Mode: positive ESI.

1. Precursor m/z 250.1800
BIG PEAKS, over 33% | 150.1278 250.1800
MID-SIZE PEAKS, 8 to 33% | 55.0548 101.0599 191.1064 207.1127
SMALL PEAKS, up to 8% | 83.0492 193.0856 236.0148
Composition C15H24NO2+; not identified further. Estimated probability 1.00. Observed at 2.9 min.
Peaks:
  m/z 250.1800 C15H24NO2+ (precursor)
  m/z 191.1064 C12H15O2+ (C3H9N lost)
  m/z 150.1278 C10H16N+
  m/z 101.0599 C5H9O2+
  m/z 83.0492 C5H7O+
  m/z 55.0548 C4H7+

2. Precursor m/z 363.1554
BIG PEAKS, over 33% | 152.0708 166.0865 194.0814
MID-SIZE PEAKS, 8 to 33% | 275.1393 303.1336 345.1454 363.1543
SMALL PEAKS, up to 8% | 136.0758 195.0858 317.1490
Ion formula probably C18H23N2O6+. Estimated probability 0.50. Observed at 2.9 min.
Peaks:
  m/z 363.1543 C18H23N2O6+ (precursor)
  m/z 345.1454 C18H21N2O5+ (H2O lost)
  m/z 317.1490 C17H21N2O4+ (CH2O2 lost)
  m/z 303.1336 C16H19N2O4+ (C2H4O2 lost)
  m/z 275.1393 C15H19N2O3+ (C3H4O3 lost)
  m/z 194.0814 C10H12NO3+
  m/z 166.0865 C9H12NO2+
  m/z 152.0708 C8H10NO2+
  m/z 136.0758 C8H10NO+

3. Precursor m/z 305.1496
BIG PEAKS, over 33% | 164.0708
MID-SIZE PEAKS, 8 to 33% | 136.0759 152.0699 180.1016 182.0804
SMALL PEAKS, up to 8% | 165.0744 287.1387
Composition C16H21N2O4+; not identified further. Estimated probability 1.00. Observed at 2.9 min.
Peaks:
  m/z 287.1387 C16H19N2O3+ (H2O lost)
  m/z 182.0804 C9H12NO3+
  m/z 180.1016 C10H14NO2+
  m/z 164.0708 C9H10NO2+
  m/z 152.0699 C8H10NO2+
  m/z 136.0759 C8H10NO+

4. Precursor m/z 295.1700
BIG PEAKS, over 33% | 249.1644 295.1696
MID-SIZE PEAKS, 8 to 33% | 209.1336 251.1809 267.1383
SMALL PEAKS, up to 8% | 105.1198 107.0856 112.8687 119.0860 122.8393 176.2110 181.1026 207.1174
Composition C20H23O2+; not identified further. Estimated probability 1.00. Observed at 2.9 min.
Peaks:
  m/z 295.1696 C20H23O2+ (precursor)
  m/z 267.1383 C18H19O2+ (C2H4 lost)
  m/z 249.1644 C19H21+ (CH2O2 lost)
  m/z 209.1336 C16H17+ (C4H6O2 lost)
  m/z 207.1174 C16H15+ (C4H8O2 lost)
  m/z 119.0860 C9H11+
  m/z 107.0856 C8H11+

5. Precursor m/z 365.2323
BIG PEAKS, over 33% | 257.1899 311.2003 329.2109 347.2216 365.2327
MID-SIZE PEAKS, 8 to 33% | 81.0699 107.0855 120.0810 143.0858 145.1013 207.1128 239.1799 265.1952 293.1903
Best formula C21H32O5 as [M+H]+; not identified further. Observed at 2.9 min.
Peaks:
  m/z 365.2327 C21H33O5+ (precursor)
  m/z 347.2216 C21H31O4+ (H2O lost)
  m/z 329.2109 C21H29O3+ (2 H2O lost)
  m/z 311.2003 C21H27O2+ (3 H2O lost)
  m/z 293.1903 C21H25O+ (H8O4 lost)
  m/z 265.1952 C20H25+
  m/z 257.1899 C18H25O+
  m/z 239.1799 C18H23+
  m/z 145.1013 C11H13+
  m/z 143.0858 C11H11+
  m/z 107.0855 C8H11+
  m/z 81.0699 C6H9+

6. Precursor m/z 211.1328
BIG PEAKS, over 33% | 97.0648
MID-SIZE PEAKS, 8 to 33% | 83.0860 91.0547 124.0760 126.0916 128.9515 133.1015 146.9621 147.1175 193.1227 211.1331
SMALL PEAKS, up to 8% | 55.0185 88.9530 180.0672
Composition C12H19O3+; not identified further. Estimated probability 1.00. Observed at 3.0 min.
Peaks:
  m/z 211.1331 C12H19O3+ (precursor)
  m/z 193.1227 C12H17O2+ (H2O lost)
  m/z 147.1175 C11H15+ (CH2O2 + H2O lost)
  m/z 133.1015 C10H13+ (C2H6O3 lost)
  m/z 97.0648 C6H9O+
  m/z 91.0547 C7H7+
  m/z 83.0860 C6H11+
  m/z 55.0185 C3H3O+

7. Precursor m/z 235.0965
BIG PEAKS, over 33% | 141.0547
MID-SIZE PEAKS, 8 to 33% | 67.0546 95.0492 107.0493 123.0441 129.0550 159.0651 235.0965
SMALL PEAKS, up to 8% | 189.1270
Likely formula C13H14O4 ([M+H]+, ion C13H15O4+). Estimated probability 0.98. Observed at 3.0 min.
Peaks:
  m/z 235.0965 C13H15O4+ (precursor)
  m/z 159.0651 C7H11O4+ (C6H4 lost)
  m/z 141.0547 C7H9O3+ (C6H6O lost)
  m/z 129.0550 C6H9O3+
  m/z 123.0441 C7H7O2+
  m/z 107.0493 C7H7O+
  m/z 95.0492 C6H7O+
  m/z 67.0546 C5H7+

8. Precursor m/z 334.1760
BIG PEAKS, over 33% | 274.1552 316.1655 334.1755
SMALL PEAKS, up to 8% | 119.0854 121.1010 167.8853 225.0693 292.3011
Ion formula probably C17H24N3O4+. Estimated probability 0.60. Observed at 3.1 min.
Peaks:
  m/z 334.1755 C17H24N3O4+ (precursor)
  m/z 316.1655 C17H22N3O3+ (H2O lost)
  m/z 274.1552 C15H20N3O2+ (C2H4O2 lost)
  m/z 121.1010 C9H13+
  m/z 119.0854 C9H11+

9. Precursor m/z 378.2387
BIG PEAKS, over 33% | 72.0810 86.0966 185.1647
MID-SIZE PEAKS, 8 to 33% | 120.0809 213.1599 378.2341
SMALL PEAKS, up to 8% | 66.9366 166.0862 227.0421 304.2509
Likely formula C20H31N3O4 ([M+H]+, ion C20H32N3O4+). Estimated probability 0.99. Observed at 3.1 min.
Structure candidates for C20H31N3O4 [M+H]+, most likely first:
  44% Ile-Val-Phe, CCC(C)C(N)C(=O)NC(C(=O)NC(Cc1ccccc1)C(=O)O)C(C)C
  4% Leu-Val-Phe, CC(C)CC(N)C(=O)NC(C(=O)NC(Cc1ccccc1)C(=O)O)C(C)C
  3% Val-Ile-Phe, CCC(C)C(NC(=O)C(N)C(C)C)C(=O)NC(Cc1ccccc1)C(=O)O
  49% other
Peaks:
  m/z 213.1599 C11H21N2O2+
  m/z 185.1647 C10H21N2O+
  m/z 166.0862 C9H12NO2+
  m/z 120.0809 C8H10N+
  m/z 86.0966 C5H12N+
  m/z 72.0810 C4H10N+

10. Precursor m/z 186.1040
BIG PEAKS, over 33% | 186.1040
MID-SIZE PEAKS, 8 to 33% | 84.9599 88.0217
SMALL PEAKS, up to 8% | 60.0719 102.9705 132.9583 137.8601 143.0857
No confident match or formula. Observed at 3.1 min.

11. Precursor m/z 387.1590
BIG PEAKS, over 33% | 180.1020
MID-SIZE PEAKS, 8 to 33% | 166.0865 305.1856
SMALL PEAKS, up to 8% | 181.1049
No confident match or formula. Observed at 3.2 min.

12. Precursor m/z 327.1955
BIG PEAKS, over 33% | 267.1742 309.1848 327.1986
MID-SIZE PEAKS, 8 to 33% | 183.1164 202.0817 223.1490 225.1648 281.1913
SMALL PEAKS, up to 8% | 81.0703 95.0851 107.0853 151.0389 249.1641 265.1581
Not annotated. Observed at 3.2 min.

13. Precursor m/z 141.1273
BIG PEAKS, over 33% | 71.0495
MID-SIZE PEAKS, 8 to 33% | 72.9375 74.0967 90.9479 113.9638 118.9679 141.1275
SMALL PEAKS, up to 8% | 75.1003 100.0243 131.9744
Likely formula C9H16O ([M+H]+, ion C9H17O+). Likely class: Organooxygen compounds. Estimated probability 0.97. Observed at 3.3 min.
Structure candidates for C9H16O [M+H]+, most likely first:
  47% 3-nonen-2-one, CCCCCC=CC(C)=O
  9% nona-1,3-dien-1-ol, CCCCCC=CC=CO
  7% 6-methylocta-1,3-dien-1-ol, CCC(C)CC=CC=CO
  3% 6-methyloct-3-en-2-one, CCC(C)CC=CC(C)=O
  34% other
Peaks:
  m/z 141.1275 C9H17O+ (precursor)
  m/z 71.0495 C4H7O+ (C5H10 lost)

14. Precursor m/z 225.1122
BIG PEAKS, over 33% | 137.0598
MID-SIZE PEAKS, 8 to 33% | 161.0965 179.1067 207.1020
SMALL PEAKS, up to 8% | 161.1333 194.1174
Likely formula C12H16O4 ([M+H]+, ion C12H17O4+). Estimated probability 0.95. Observed at 3.4 min.
Peaks:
  m/z 207.1020 C12H15O3+ (H2O lost)
  m/z 179.1067 C11H15O2+ (CH2O2 lost)
  m/z 161.0965 C11H13O+ (CH2O2 + H2O lost)
  m/z 137.0598 C8H9O2+ (C4H8O2 lost)

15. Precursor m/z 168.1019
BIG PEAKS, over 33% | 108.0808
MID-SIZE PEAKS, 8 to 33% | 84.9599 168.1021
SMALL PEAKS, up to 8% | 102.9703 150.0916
Likely formula C9H13NO2 ([M+H]+, ion C9H14NO2+). Estimated probability 0.99. Observed at 3.4 min.
Peaks:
  m/z 168.1021 C9H14NO2+ (precursor)
  m/z 150.0916 C9H12NO+ (H2O lost)
  m/z 108.0808 C7H10N+ (C2H4O2 lost)

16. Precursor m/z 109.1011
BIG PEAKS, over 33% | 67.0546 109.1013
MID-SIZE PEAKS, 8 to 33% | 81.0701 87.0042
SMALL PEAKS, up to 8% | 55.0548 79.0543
Composition C8H13+; not identified further. Estimated probability 1.00. Observed at 3.4 min.
Peaks:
  m/z 109.1013 C8H13+ (precursor)
  m/z 81.0701 C6H9+ (C2H4 lost)
  m/z 79.0543 C6H7+ (C2H6 lost)
  m/z 67.0546 C5H7+ (C3H6 lost)
  m/z 55.0548 C4H7+ (C4H6 lost)

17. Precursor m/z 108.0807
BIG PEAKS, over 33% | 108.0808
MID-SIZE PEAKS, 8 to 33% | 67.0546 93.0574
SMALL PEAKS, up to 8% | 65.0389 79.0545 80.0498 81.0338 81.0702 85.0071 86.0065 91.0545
Composition C7H10N+; not identified further. Estimated probability 1.00. Observed at 3.4 min.
Peaks:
  m/z 108.0808 C7H10N+ (precursor)
  m/z 93.0574 C6H7N+•
  m/z 91.0545 C7H7+ (NH3 lost)
  m/z 81.0702 C6H9+ (HCN lost)
  m/z 80.0498 C5H6N+ (C2H4 lost)
  m/z 79.0545 C6H7+ (CH3N lost)
  m/z 67.0546 C5H7+ (C2H3N lost)
  m/z 65.0389 C5H5+ (C2H5N lost)

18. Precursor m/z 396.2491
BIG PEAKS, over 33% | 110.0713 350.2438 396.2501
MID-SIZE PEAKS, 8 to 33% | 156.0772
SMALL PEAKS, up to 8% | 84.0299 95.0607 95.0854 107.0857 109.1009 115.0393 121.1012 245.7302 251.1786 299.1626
Likely formula C20H33N3O5 ([M+H]+, ion C20H34N3O5+). Likely class: Carboxylic acids and derivatives. Estimated probability 0.93. Observed at 3.4 min.
Structure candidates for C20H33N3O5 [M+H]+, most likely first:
  20% O=C(O)CCCCCCCCCCCCC(=O)NC(Cc1cnc[nH]1)C(=O)O (in silico)
  80% other
Peaks:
  m/z 396.2501 C20H34N3O5+ (precursor)
  m/z 350.2438 C19H32N3O3+ (CH2O2 lost)
  m/z 251.1786 C19H23+
  m/z 156.0772 C6H10N3O2+
  m/z 121.1012 C9H13+
  m/z 115.0393 C5H7O3+
  m/z 110.0713 C5H8N3+
  m/z 109.1009 C8H13+
  m/z 107.0857 C8H11+
  m/z 95.0854 C7H11+
  m/z 95.0607 C5H7N2+

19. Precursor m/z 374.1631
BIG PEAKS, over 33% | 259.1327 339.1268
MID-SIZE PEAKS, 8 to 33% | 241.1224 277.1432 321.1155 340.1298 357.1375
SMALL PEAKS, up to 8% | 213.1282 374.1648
Likely formula C17H24O6S ([M+NH4]+, ion C17H28NO6S+). Estimated probability 0.98. Observed at 3.5 min.
Peaks:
  m/z 374.1648 C17H28NO6S+ (precursor)
  m/z 357.1375 C17H25O6S+ (NH3 lost)
  m/z 339.1268 C17H23O5S+ (H2O + NH3 lost)
  m/z 321.1155 C17H21O4S+ (2 H2O + NH3 lost)
  m/z 277.1432 C16H21O4+ (CH7NO2S lost)
  m/z 259.1327 C16H19O3+
  m/z 241.1224 C16H17O2+
  m/z 213.1282 C15H17O+

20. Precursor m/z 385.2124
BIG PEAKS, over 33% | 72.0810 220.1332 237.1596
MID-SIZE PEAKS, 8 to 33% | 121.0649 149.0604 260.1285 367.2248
Composition C22H29N2O4+; not identified further. Estimated probability 1.00. Observed at 3.5 min.
Peaks:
  m/z 260.1285 C15H18NO3+
  m/z 237.1596 C13H21N2O2+
  m/z 220.1332 C13H18NO2+
  m/z 149.0604 C9H9O2+
  m/z 121.0649 C8H9O+
  m/z 72.0810 C4H10N+

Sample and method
Organism: Rattus norvegicus
Instrument: Q Exactive
Preparation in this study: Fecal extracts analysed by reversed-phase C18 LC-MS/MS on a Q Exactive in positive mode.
Setting: chronic disruption of rhythms
Material: feces
Treatment: prebiotic diet
Title: ONR Primary - Rat - fecal
Tags: ONR, Stool, metabolomics, sleep, GNPS
Accession: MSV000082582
